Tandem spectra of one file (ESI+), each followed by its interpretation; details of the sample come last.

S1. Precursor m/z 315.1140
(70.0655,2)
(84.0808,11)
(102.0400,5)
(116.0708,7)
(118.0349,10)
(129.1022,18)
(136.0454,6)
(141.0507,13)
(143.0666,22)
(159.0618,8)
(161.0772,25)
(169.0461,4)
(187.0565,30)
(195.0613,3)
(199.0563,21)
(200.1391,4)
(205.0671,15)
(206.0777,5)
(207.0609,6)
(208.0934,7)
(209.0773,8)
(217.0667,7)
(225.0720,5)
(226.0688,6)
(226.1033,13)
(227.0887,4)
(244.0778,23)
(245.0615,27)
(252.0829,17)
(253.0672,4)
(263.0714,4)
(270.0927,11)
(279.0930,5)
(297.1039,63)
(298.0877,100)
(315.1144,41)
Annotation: C14H17F2N2O4+ fits the precursor and fragments; [M+H]+ of C14H16F2N2O4. Structure not assigned. Retention time: 65 s.
Annotated peaks: 315.1144 = precursor | 298.0877 = C14H14F2NO4+ (loss of NH3) | 297.1039 = C14H15F2N2O3+ (loss of H2O) | 279.0930 = C14H13F2N2O2+ (loss of 2 H2O) | 270.0927 = C13H14F2NO3+ (loss of CH3NO) | 252.0829 = C13H12F2NO2+ (loss of CH5NO2) | 245.0615 = C11H11F2O4+ (loss of C3H6N2) | 226.1033 = C12H14F2NO+ (loss of C2H3NO3) | 225.0720 = C12H11F2O2+ (loss of C2H6N2O2) | 209.0773 = C12H11F2O+ (loss of C2H6N2O3) | 208.0934 = C12H12F2N+ (loss of C2H5NO4) | 207.0609 = C12H9F2O+ (loss of C2H8N2O3) | 206.0777 = C12H10F2N+ (loss of C2H7NO4) | 205.0671 = C9H11F2O3+ (loss of C5H6N2O) | 187.0565 = C9H9F2O2+ (loss of C5H8N2O2) | 169.0461 = C9H7F2O+ (loss of C5H10N2O3) | 161.0772 = C8H11F2O+ (loss of C6H6N2O3) | 159.0618 = C8H9F2O+ (loss of C6H8N2O3) | 143.0666 = C8H9F2+ (loss of C6H8N2O4) | 141.0507 = C8H7F2+ (loss of C6H10N2O4) | 129.1022 = C6H13N2O+ (loss of C8H4F2O3) | 116.0708 = C5H10NO2+ (loss of C9H7F2NO2) | 84.0808 = C5H10N+

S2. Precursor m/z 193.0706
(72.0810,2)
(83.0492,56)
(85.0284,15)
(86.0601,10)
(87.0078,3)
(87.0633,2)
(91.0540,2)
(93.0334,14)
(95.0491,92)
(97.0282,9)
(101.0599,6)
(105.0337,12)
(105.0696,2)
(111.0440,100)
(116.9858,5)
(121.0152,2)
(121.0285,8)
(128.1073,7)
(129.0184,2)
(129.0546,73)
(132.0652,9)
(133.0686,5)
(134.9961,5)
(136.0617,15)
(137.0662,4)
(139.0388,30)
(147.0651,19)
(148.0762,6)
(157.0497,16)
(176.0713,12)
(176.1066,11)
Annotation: C7H13O6+; most likely C7H12O6 as [M+H]+. No structure assigned. Retention time: 122 s.
Candidates for C7H12O6 [M+H]+, with the chance of each: 23% Quinic acid, O=C(O)C1(O)CC(O)C(O)C(O)C1 | 77% not listed
Annotated peaks: 157.0497 = C7H9O4+ (loss of 2 H2O) | 147.0651 = C6H11O4+ (loss of CH2O2) | 139.0388 = C7H7O3+ (loss of 3 H2O) | 129.0546 = C6H9O3+ (loss of CH2O2 + H2O) | 121.0285 = C7H5O2+ (loss of H8O4) | 111.0440 = C6H7O2+ (loss of CH6O4) | 101.0599 = C5H9O2+ (loss of C2H4O4) | 97.0282 = C5H5O2+ (loss of C2H8O4) | 95.0491 = C6H7O+ (loss of CH6O5) | 93.0334 = C6H5O+ (loss of CH8O5) | 85.0284 = C4H5O2+ (loss of C3H8O4) | 83.0492 = C5H7O+ (loss of C2H6O5)

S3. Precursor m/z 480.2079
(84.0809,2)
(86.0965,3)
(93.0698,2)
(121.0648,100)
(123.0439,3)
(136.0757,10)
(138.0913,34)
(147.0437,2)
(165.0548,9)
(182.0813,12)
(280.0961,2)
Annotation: Best ion formula, uncertain: C20H34NO12+. Retention time: 77 s.
Annotated peaks: 182.0813 = C9H12NO3+ | 165.0548 = C9H9O3+ | 138.0913 = C8H12NO+ | 136.0757 = C8H10NO+ | 121.0648 = C8H9O+

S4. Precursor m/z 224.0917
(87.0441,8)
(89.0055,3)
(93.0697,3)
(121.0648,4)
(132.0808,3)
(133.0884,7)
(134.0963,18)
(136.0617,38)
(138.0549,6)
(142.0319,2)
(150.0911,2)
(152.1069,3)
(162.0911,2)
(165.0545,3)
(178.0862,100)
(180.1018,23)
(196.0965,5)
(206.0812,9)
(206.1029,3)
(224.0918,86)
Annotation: Composition C11H14NO4+; not identified further. Retention time: 110 s.
Annotated peaks: 224.0918 = precursor | 206.0812 = C11H12NO3+ (loss of H2O) | 196.0965 = C10H14NO3+ (loss of CO) | 180.1018 = C10H14NO2+ (loss of CO2) | 178.0862 = C10H12NO2+ (loss of CH2O2) | 138.0549 = C7H8NO2+ (loss of C4H6O2) | 134.0963 = C9H12N+ (loss of C2H2O4) | 87.0441 = C4H7O2+ (loss of C7H7NO2)

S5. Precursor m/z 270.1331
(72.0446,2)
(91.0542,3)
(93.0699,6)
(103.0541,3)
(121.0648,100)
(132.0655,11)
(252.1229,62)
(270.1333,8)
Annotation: Level 3: related to the [M+H]+ ion of 3-hydroxypentanoyl tyramine, CCC(O)CC(=O)NCCc1ccc(O)cc1, with +O2 (+31.9898 Da). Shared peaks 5, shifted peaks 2. That gives C13H19NO5 ([M+H]+). Most simply two more oxygens, position undetermined. Treat the relationship as a lead only. Retention time: 125 s.
Annotated peaks: 270.1333 = precursor | 252.1229 = C13H18NO4+ (loss of H2O) | 132.0655 = C5H10NO3+ (loss of C8H10O2) | 121.0648 = C8H9O+ (loss of C5H11NO4) | 103.0541 = C8H7+ (loss of C5H13NO5) | 93.0699 = C7H9+ (loss of C6H11NO5) | 91.0542 = C7H7+ (loss of C6H13NO5)

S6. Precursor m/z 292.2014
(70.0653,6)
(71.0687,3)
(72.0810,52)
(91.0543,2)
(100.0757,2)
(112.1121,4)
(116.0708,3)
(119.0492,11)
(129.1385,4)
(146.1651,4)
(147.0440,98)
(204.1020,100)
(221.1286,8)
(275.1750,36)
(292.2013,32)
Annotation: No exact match. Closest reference: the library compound, NCCCCNCCCNC(=O)C=Cc1ccccc1 ([M+H]+ 276.2070), shifted by +15.9949 (+O). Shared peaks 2, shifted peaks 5. That gives C16H25N3O2 ([M+H]+). Reads as an extra oxygen (hydroxylated or oxidized form). Treat the relationship as a lead only. Retention time: 84 s.
Annotated peaks: 292.2013 = precursor | 275.1750 = C16H23N2O2+ (loss of NH3) | 221.1286 = C12H17N2O2+ (loss of C4H9N) | 204.1020 = C12H14NO2+ (loss of C4H12N2) | 147.0440 = C9H7O2+ (loss of C7H19N3) | 119.0492 = C8H7O+ (loss of C8H19N3O) | 112.1121 = C7H14N+ (loss of C9H12N2O2) | 72.0810 = C4H10N+

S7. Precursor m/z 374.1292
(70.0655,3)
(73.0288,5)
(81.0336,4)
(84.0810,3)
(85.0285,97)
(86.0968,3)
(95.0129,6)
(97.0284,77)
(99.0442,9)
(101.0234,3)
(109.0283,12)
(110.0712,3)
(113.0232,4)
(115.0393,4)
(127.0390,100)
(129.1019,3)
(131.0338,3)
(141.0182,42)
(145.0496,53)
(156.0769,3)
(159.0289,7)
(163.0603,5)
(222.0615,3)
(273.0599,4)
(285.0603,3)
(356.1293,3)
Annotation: C12H24NO12+; most likely C12H20O12 as [M+NH4]+. No structure assigned. Retention time: 130 s.
Candidates for C12H20O12 [M+NH4]+, with the chance of each: 7% Glca-gal, O=C(O)C1OC(OC2C(O)C(O)OC(CO)C2O)C(O)C(O)C1O | 4% 4-O-Glucopyranuronosyl-galactose, O=C(O)C1OC(OC2C(CO)OC(O)C(O)C2O)C(O)C(O)C1O | 89% not listed
Annotated peaks: 163.0603 = C6H11O5+ | 159.0289 = C6H7O5+ | 145.0496 = C6H9O4+ | 141.0182 = C6H5O4+ | 127.0390 = C6H7O3+ | 115.0393 = C5H7O3+ | 113.0232 = C5H5O3+ | 109.0283 = C6H5O2+ | 99.0442 = C5H7O2+ | 97.0284 = C5H5O2+ | 95.0129 = C5H3O2+ | 85.0285 = C4H5O2+ | 81.0336 = C5H5O+ | 73.0288 = C3H5O2+

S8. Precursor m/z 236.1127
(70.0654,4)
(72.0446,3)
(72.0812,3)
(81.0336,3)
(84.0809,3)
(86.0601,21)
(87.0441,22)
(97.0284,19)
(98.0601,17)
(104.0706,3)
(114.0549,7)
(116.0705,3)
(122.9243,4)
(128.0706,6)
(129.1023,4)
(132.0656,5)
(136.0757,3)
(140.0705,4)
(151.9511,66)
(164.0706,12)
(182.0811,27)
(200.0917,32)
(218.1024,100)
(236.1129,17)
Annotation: C9H18NO6+; most likely C9H17NO6 as [M+H]+. No structure assigned. Class: Carboxylic acids and derivatives. Retention time: 62 s.
Annotated peaks: 236.1129 = precursor | 218.1024 = C9H16NO5+ (loss of H2O) | 200.0917 = C9H14NO4+ (loss of 2 H2O) | 182.0811 = C9H12NO3+ (loss of 3 H2O) | 164.0706 = C9H10NO2+ (loss of H8O4) | 132.0656 = C5H10NO3+ (loss of C4H8O3) | 128.0706 = C6H10NO2+ (loss of C3H8O4) | 114.0549 = C5H8NO2+ (loss of C4H10O4) | 98.0601 = C5H8NO+ (loss of C4H10O5) | 97.0284 = C5H5O2+ (loss of C4H13NO4) | 87.0441 = C4H7O2+ (loss of C5H11NO4) | 86.0601 = C4H8NO+ (loss of C5H10O5) | 70.0654 = C4H8N+ (loss of C5H10O6)

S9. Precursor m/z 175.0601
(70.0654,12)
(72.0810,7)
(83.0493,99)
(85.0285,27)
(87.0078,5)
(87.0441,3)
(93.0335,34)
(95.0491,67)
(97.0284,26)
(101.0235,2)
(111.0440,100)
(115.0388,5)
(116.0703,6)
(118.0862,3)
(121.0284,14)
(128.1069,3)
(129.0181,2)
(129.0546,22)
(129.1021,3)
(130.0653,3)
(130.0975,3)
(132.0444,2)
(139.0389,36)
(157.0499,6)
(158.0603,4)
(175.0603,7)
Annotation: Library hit: Quinic acid; C7H12O6; [M+H-H2O]+; O=C(O)C1(O)CC(O)C(O)C(O)C1. Retention time: 106 s.
Annotated peaks: 175.0603 = precursor | 157.0499 = C7H9O4+ (loss of H2O) | 139.0389 = C7H7O3+ (loss of 2 H2O) | 129.0546 = C6H9O3+ (loss of CH2O2) | 121.0284 = C7H5O2+ (loss of 3 H2O) | 115.0388 = C5H7O3+ (loss of C2H4O2) | 111.0440 = C6H7O2+ (loss of CH2O2 + H2O) | 97.0284 = C5H5O2+ (loss of C2H6O3) | 95.0491 = C6H7O+ (loss of CH4O4) | 93.0335 = C6H5O+ (loss of CH6O4) | 87.0441 = C4H7O2+ (loss of C3H4O3) | 87.0078 = C3H3O3+ (loss of C4H8O2) | 85.0285 = C4H5O2+ (loss of C3H6O3) | 83.0493 = C5H7O+ (loss of C2H4O4)

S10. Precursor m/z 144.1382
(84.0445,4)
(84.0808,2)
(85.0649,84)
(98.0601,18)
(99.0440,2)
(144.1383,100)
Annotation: Composition C8H18NO+; not identified further. Retention time: 64 s.
Annotated peaks: 144.1383 = precursor | 85.0649 = C5H9O+ (loss of C3H9N)

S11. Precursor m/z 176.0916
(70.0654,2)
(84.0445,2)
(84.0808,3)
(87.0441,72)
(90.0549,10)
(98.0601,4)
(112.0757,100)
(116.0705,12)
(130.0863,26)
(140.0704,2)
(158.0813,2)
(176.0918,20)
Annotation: Level 2: C7H13NO4 | [M+H]+ | O=C(O)C(C)NCCCC(=O)O. Retention time: 86 s.
Annotated peaks: 176.0918 = precursor | 158.0813 = C7H12NO3+ (loss of H2O) | 140.0704 = C7H10NO2+ (loss of 2 H2O) | 130.0863 = C6H12NO2+ (loss of CH2O2) | 112.0757 = C6H10NO+ (loss of CH2O2 + H2O) | 90.0549 = C3H8NO2+ (loss of C4H6O2) | 87.0441 = C4H7O2+ (*CCCC(=O)O) | 84.0808 = C5H10N+ (loss of C2H4O4)

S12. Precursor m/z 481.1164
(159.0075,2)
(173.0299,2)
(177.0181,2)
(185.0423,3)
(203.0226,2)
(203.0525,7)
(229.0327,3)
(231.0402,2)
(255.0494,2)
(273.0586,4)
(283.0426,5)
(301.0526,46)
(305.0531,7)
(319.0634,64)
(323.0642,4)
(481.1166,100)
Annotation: C16H26NaO15+; most likely C16H26O15 as [M+Na]+. No structure assigned. Retention time: 134 s.
Annotated peaks: 481.1166 = precursor | 319.0634 = C10H16NaO10+ (loss of C6H10O5) | 301.0526 = C10H14NaO9+ (loss of C6H12O6) | 283.0426 = C10H12NaO8+ (loss of C6H14O7) | 273.0586 = C9H14NaO8+ | 229.0327 = C7H10NaO7+ | 203.0525 = C6H12NaO6+ | 185.0423 = C6H10NaO5+

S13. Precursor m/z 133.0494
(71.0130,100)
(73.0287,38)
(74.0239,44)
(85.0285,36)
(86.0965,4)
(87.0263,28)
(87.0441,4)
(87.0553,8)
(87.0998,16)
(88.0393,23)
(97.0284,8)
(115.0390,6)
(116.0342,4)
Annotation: Composition C5H9O4+; not identified further. Retention time: 92 s.
Candidates for C5H8O4 [M+H]+, with the chance of each: 14% 3a,5,6,6a-tetrahydrofuro[2,3-d][1,3]dioxol-6-ol, OC1COC2OCOC12 | 12% 2-(hydroxymethyl)-2,3-dihydrofuran-3,4-diol, OCC1OC=C(O)C1O | 10% 3,4-dihydro-2H-pyran-3,4,5-triol, OC1=COCC(O)C1O | 7% Xylosan, OC1C2COC(O2)C1O | 57% not listed
Annotated peaks: 115.0390 = C5H7O3+ (loss of H2O) | 97.0284 = C5H5O2+ (loss of 2 H2O) | 85.0285 = C4H5O2+ (loss of CH4O2) | 73.0287 = C3H5O2+ (loss of C2H4O2) | 71.0130 = C3H3O2+ (loss of C2H6O2)

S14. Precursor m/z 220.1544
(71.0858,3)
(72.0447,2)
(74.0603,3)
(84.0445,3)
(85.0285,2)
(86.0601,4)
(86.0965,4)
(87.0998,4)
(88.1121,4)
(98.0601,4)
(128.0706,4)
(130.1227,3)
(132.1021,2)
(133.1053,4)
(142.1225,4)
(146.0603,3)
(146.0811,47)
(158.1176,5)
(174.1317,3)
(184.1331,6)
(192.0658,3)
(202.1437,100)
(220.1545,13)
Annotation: C10H22NO4+; most likely C10H21NO4 as [M+H]+. No structure assigned. Retention time: 165 s.
Annotated peaks: 220.1545 = precursor | 202.1437 = C10H20NO3+ (loss of H2O) | 184.1331 = C10H18NO2+ (loss of 2 H2O) | 158.1176 = C8H16NO2+ (loss of C2H6O2) | 146.0811 = C6H12NO3+ (loss of C4H10O) | 142.1225 = C8H16NO+ (loss of C2H6O3) | 98.0601 = C5H8NO+ (loss of C5H14O3) | 88.1121 = C5H14N+ (loss of C5H8O4) | 86.0965 = C5H12N+ (loss of C5H10O4) | 86.0601 = C4H8NO+ (loss of C6H14O3)

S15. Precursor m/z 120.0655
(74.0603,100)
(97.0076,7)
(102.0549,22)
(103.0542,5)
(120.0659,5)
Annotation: Composition C4H10NO3+; not identified further. Class: Carboxylic acids and derivatives. Retention time: 141 s.
Annotated peaks: 120.0659 = precursor | 102.0549 = C4H8NO2+ (loss of H2O) | 74.0603 = C3H8NO+ (loss of CH2O2)

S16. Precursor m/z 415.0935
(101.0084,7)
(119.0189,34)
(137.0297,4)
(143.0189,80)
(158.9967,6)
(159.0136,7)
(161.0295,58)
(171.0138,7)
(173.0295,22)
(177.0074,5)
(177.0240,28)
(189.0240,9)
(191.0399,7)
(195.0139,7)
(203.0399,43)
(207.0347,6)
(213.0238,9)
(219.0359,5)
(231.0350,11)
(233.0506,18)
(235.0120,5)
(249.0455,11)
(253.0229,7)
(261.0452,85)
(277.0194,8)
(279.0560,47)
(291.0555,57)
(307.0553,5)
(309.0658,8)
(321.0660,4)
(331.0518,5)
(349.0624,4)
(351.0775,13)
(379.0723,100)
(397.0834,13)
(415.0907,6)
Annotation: Ion C18H18F3N2O4S+; neutral C18H17F3N2O4S, RDBE 10; structure open. Retention time: 93 s.
Annotated peaks: 415.0907 = precursor | 397.0834 = C18H16F3N2O3S+ (loss of H2O) | 379.0723 = C18H14F3N2O2S+ (loss of 2 H2O) | 351.0775 = C17H14F3N2OS+ (loss of CH2O2 + H2O) | 349.0624 = C17H12F3N2OS+ (loss of CH6O3) | 331.0518 = C17H10F3N2S+ (loss of CH8O4) | 309.0658 = C15H12F3N2S+ (loss of C3H6O4) | 291.0555 = C14H13NO4S+• | 279.0560 = C16H8FN2O2+ (loss of C2H10F2O2S) | 253.0229 = C11H4F3N2O2+ (loss of C7H14O2S)

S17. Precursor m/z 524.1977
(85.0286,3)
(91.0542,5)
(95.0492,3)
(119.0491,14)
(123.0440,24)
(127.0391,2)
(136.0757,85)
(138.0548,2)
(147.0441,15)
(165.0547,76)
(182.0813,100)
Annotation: The ion is best explained as C21H34NO14+. Retention time: 76 s.
Annotated peaks: 182.0813 = C9H12NO3+ | 165.0547 = C9H9O3+ | 147.0441 = C9H7O2+ | 123.0440 = C7H7O2+ | 119.0491 = C8H7O+ | 91.0542 = C7H7+

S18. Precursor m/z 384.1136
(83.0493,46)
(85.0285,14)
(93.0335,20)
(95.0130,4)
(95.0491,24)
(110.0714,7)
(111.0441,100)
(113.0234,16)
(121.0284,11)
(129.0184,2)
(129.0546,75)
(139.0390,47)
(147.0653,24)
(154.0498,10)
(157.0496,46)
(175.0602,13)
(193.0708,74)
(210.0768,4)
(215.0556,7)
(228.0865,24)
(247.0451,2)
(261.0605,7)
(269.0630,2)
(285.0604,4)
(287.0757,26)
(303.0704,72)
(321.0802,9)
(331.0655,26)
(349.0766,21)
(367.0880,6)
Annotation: Composition C13H22NO12+; not identified further. Retention time: 154 s.
Annotated peaks: 367.0880 = C13H19O12+ (loss of NH3) | 349.0766 = C13H17O11+ (loss of H2O + NH3) | 331.0655 = C13H15O10+ (loss of 2 H2O + NH3) | 321.0802 = C12H17O10+ (loss of CH5NO2) | 303.0704 = C12H15O9+ (loss of CH7NO3) | 287.0757 = C12H15O8+ (loss of CH7NO4) | 285.0604 = C12H13O8+ (loss of CH9NO4) | 261.0605 = C10H13O8+ (loss of C3H9NO4) | 228.0865 = C10H14NO5+ (loss of C3H8O7) | 215.0556 = C9H11O6+ (loss of C4H11NO6) | 193.0708 = C7H13O6+ (loss of C6H9NO6) | 175.0602 = C7H11O5+ | 157.0496 = C7H9O4+ | 154.0498 = C7H8NO3+ | 147.0653 = C6H11O4+ | 139.0390 = C7H7O3+ | 129.0546 = C6H9O3+ | 121.0284 = C7H5O2+ | 113.0234 = C5H5O3+ | 111.0441 = C6H7O2+ | 95.0491 = C6H7O+ | 93.0335 = C6H5O+ | 85.0285 = C4H5O2+ | 83.0493 = C5H7O+

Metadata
Organism or sample type: Solanum lycopersicum
Acquired on: Q Exactive
Study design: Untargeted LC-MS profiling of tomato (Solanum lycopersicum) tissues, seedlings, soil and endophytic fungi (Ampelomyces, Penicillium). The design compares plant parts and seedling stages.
Sample: extract: methanol-water (1:1); method: Scherzo column, positive ESI, Q Exactive; material: Leaves
Dataset: Tomato Endophyte Positive Mode
Repository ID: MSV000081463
